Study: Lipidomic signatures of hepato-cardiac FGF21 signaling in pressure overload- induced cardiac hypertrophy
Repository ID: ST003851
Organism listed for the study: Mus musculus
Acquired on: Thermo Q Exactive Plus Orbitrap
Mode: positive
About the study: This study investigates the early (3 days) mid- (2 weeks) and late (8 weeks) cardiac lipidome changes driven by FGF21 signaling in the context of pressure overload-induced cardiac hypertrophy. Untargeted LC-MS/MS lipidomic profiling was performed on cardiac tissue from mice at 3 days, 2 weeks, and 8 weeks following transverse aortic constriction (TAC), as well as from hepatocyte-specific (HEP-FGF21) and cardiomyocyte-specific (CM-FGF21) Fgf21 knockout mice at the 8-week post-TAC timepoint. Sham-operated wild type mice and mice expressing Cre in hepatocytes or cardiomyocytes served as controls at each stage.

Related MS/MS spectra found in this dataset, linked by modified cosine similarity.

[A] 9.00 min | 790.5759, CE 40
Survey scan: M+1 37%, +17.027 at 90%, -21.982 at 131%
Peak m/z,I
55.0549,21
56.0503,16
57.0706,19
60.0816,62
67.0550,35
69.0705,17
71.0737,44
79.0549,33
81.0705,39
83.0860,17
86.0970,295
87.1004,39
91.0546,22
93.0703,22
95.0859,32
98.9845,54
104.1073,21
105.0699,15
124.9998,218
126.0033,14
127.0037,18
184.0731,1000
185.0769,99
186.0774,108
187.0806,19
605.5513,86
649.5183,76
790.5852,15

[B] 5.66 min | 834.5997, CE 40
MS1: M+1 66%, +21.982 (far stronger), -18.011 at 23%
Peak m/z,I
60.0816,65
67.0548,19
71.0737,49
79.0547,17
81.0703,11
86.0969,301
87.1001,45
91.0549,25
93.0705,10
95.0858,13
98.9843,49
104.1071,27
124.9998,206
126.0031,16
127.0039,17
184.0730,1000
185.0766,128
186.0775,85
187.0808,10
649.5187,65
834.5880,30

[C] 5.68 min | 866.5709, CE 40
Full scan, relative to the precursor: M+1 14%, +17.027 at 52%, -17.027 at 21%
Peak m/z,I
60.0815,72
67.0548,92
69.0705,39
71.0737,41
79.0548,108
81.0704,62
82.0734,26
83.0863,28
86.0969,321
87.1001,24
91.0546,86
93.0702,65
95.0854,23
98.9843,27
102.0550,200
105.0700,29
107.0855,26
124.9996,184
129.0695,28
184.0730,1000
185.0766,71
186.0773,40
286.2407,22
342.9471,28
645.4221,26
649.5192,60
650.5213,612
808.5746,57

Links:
B vs A: delta m/z 44.0238, +C2H4O
C vs A: delta m/z 75.9951, +C5O

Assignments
B: [M+H]+ of PC 40:6, C48H84NO8P (rule-based lipid annotation).
A: [M+H]+ of PC O-38:7, C46H80NO7P.
C: Precursor ion composition C51H81NO8P+; no structure assigned.
